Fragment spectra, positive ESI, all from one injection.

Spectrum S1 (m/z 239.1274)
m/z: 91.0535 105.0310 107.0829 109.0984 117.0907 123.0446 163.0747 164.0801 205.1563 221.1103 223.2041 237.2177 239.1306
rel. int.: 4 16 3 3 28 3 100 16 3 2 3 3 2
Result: Peaks explained: 163.0747 C10H11O2+, 117.0907 C6H13O2+, 91.0535 C7H7+. Likely formula C13H18O4 ([M+H]+, ion C13H19O4+). Observed at 247 s.
Structure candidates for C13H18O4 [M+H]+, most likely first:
- 1-(2-hydroxypropoxy)propan-2-yl benzoate, CC(O)COCC(C)OC(=O)c1ccccc1, p=0.30
- 3-(3-hydroxypropoxy)propyl benzoate, O=C(OCCCOCCCO)c1ccccc1, p=0.12
- 2-(2-hydroxypropoxy)propyl benzoate, CC(O)COC(C)COC(=O)c1ccccc1, p=0.06
- 1-(1-hydroxypropan-2-yloxy)propan-2-yl benzoate, CC(CO)OCC(C)OC(=O)c1ccccc1, p=0.06
- 2-(1-hydroxypropan-2-yloxy)propyl benzoate, CC(CO)OC(C)COC(=O)c1ccccc1, p=0.03
- not listed, p=0.43

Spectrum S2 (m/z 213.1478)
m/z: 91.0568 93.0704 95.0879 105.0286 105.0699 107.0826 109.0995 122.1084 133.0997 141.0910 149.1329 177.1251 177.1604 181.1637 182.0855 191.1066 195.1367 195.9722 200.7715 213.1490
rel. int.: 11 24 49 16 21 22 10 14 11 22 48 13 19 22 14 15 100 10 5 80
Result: Main product ions: 195.1367 C12H19O2+, 149.1329 C11H17+, 93.0704 C7H9+. The ion is C12H21O3+. Observed at 251 s.

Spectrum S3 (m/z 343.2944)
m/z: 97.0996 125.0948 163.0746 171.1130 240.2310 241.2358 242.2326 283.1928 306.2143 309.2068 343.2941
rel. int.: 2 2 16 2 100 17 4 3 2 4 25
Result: Peaks explained: 240.2310 C15H30NO+, 163.0746 C10H11O2+. The ion is C19H39N2O3+. Class: Carboxylic acids and derivatives. Observed at 286 s.

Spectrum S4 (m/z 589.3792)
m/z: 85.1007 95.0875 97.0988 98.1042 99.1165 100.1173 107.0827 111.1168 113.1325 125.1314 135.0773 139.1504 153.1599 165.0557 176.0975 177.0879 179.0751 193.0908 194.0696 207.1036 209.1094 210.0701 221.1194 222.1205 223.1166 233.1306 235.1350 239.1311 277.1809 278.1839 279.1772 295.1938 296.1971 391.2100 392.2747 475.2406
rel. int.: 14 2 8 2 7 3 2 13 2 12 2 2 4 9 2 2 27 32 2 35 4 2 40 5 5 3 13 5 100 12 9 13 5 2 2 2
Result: The ion is C28H61O8S2+. Observed at 288 s.

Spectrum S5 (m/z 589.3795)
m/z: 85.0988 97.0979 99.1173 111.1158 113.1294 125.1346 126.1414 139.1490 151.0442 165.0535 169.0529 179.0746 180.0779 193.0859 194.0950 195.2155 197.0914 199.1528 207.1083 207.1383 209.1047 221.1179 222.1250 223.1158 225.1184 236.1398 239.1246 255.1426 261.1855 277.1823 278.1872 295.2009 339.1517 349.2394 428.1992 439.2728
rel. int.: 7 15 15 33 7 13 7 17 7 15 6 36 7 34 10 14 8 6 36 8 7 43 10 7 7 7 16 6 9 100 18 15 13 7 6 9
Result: Peaks explained: 277.1823 C14H29O3S+, 221.1179 C13H17O3+, 193.0859 C11H13O3+, 179.0746 C7H15O3S+, 139.1490 C10H19+, 111.1158 C8H15+. The ion is C28H61O8S2+. Observed at 289 s.

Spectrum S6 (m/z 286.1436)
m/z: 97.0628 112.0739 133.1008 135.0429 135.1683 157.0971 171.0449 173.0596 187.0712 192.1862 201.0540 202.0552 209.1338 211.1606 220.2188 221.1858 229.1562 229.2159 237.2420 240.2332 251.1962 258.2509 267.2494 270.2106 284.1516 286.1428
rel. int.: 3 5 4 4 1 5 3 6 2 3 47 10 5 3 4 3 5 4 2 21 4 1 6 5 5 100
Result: Main product ions: 209.1338 C16H17+, 201.0540 C12H9O3+, 173.0596 C11H9O2+. The ion is C17H20NO3+. Class: Benzodioxoles. Observed at 297 s.

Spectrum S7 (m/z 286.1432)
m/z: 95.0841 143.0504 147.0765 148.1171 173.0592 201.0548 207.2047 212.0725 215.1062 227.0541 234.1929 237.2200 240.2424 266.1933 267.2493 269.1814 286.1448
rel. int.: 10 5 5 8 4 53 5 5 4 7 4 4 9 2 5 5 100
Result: Main product ions: 215.1062 C14H15O2+, 201.0548 C12H9O3+, 173.0592 C11H9O2+, 95.0841 C7H11+. The ion is C17H20NO3+. Observed at 302 s.

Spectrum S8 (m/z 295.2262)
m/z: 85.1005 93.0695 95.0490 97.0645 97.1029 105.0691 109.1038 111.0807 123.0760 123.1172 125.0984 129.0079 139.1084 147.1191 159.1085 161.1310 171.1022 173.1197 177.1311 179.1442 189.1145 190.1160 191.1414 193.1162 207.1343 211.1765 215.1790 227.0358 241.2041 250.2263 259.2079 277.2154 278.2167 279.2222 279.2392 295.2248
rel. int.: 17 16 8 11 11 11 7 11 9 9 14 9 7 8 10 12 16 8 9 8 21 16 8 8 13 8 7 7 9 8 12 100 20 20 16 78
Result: Fragment formulas: 277.2154 C18H29O2+, 85.1005 C6H13+. The ion is C18H31O3+. Observed at 317 s.

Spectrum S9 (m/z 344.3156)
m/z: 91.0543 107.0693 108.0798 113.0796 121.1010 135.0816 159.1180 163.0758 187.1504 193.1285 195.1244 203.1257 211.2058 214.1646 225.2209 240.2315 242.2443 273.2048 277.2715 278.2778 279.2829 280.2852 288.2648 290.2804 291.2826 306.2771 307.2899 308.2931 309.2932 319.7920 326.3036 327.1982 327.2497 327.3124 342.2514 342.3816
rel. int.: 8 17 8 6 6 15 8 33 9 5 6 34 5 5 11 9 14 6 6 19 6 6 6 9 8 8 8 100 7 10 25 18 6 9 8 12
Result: Peaks explained: 326.3036 C20H40NO2+, 308.2931 C20H38NO+, 107.0693 C4H11O3+. The ion is C20H42NO3+. Observed at 330 s.

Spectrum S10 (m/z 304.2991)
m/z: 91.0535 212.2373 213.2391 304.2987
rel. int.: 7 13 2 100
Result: Main product ions: 212.2373 C14H30N+, 91.0535 C7H7+. [M]+ of C21H38N: Benzododecinium, CCCCCCCCCCCC[N+](C)(C)Cc1ccccc1, or an isomer much like it. Class: Benzene and substituted derivatives. Observed at 350 s.
Structure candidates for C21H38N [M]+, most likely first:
- Benzododecinium, CCCCCCCCCCCC[N+](C)(C)Cc1ccccc1, p=0.97
- not listed, p=0.03

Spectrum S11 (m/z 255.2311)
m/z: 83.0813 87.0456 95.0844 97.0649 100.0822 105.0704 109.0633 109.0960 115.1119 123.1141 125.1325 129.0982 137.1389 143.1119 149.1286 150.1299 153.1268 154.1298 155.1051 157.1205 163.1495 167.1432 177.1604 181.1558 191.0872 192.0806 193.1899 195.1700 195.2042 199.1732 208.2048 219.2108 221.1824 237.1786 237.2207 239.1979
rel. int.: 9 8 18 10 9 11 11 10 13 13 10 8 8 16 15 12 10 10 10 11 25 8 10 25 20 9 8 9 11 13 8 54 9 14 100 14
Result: Assigned ions: 237.2207 C16H29O+, 219.2108 C16H27+, 115.1119 C7H15O+, 109.0633 C7H9O+, 105.0704 C8H9+, 95.0844 C7H11+. The ion is C16H31O2+. Observed at 351 s.

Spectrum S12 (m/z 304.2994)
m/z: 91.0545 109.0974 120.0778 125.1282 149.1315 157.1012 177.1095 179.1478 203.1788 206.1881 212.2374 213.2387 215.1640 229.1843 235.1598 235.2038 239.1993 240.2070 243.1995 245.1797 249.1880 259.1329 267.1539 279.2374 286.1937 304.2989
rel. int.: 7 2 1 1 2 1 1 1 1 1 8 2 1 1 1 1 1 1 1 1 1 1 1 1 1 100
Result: Fragment formulas: 212.2374 C14H30N+, 203.1788 C15H23+, 149.1315 C11H17+, 91.0545 C7H7+. The ion is C21H38N+. Observed at 354 s.

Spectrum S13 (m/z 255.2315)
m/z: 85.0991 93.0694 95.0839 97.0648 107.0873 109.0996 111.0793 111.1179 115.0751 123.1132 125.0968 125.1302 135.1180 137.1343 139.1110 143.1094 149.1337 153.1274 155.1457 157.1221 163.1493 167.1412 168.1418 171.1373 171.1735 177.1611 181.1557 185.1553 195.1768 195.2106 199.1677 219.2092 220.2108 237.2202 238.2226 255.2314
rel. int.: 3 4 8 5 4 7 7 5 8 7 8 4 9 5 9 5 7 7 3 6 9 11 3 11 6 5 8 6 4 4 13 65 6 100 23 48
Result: Assigned ions: 237.2202 C16H29O+, 219.2092 C16H27+, 199.1677 C12H23O2+, 171.1373 C10H19O2+, 139.1110 C9H15O+, 115.0751 C6H11O2+. The ion is C16H31O2+. Observed at 360 s.

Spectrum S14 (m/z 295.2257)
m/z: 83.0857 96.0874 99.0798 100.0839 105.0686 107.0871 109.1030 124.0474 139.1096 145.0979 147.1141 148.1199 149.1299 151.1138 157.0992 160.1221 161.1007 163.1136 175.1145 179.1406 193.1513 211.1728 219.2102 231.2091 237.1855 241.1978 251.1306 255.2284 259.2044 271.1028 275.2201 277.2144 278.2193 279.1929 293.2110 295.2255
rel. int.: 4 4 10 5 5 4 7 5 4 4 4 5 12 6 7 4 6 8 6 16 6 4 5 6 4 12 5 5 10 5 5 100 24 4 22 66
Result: Fragments: 277.2144 C18H29O2+, 259.2044 C18H27O+, 231.2091 C17H27+, 219.2102 C16H27+, 105.0686 C8H9+, 99.0798 C6H11O+. Likely formula C18H30O3 ([M+H]+, ion C18H31O3+). Observed at 363 s.

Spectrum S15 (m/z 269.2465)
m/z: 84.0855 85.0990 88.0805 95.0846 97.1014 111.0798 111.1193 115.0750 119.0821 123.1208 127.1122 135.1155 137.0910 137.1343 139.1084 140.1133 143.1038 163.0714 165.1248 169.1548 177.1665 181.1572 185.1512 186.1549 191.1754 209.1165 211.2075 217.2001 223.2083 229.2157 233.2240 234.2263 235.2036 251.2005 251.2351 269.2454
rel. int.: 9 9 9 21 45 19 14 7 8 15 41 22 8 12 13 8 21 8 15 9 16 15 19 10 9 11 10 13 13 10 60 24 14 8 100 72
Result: Fragment formulas: 251.2351 C17H31O+, 233.2240 C17H29+, 127.1122 C8H15O+, 97.1014 C7H13+. The ion is C17H33O2+. Observed at 364 s.
Structure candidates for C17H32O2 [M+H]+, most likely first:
- 6-dodecyloxan-2-one, CCCCCCCCCCCCC1CCCC(=O)O1, p=0.19
- not listed, p=0.81

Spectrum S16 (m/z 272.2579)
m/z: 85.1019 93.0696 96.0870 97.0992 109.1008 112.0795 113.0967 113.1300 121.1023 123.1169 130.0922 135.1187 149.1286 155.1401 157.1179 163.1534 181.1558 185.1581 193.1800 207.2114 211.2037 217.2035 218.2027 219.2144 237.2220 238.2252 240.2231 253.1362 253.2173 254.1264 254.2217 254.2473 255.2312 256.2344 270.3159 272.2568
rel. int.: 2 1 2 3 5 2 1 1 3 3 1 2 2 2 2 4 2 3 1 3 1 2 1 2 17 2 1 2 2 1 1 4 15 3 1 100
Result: Fragment formulas: 255.2312 C16H31O2+, 254.2473 C16H32NO+, 237.2220 C16H29O+, 207.2114 C15H27+, 123.1169 C9H15+, 109.1008 C8H13+. The ion is C16H34NO2+. Observed at 366 s.

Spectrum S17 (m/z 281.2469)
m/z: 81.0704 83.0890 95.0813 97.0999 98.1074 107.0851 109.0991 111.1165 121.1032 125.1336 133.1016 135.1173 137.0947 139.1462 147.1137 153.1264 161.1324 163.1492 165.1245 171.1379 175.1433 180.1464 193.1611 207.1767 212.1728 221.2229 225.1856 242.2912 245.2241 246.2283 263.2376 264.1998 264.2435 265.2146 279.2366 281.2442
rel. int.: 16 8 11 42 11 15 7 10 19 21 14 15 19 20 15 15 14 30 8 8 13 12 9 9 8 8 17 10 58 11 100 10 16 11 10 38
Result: Peaks explained: 263.2376 C18H31O+, 245.2241 C18H29+, 97.0999 C7H13+. The ion is C18H33O2+. Observed at 366 s.

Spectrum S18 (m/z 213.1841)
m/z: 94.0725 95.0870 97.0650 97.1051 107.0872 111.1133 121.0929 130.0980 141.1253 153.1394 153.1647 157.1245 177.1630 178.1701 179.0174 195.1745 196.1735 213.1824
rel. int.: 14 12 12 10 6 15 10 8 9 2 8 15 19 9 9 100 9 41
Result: Main product ions: 195.1745 C13H23O+, 177.1630 C13H21+, 153.1647 C11H21+, 97.0650 C6H9O+. Likely formula C13H24O2 ([M+H]+, ion C13H25O2+). Observed at 374 s.
Structure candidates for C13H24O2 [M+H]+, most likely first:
- delta-Tridecalactone, CCCCCCCCC1CCCC(=O)O1, p=0.41
- not listed, p=0.59

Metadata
Sample origin: Homo sapiens
MS platform: maXis
Preparation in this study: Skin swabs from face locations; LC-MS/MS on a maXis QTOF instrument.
Run details: material: facial skin swab; treatment: Colgate facial cleanser; time: day 1, 8 hours after first use
Title: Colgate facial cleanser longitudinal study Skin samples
Keywords: Facial cleanser, skin, temporal
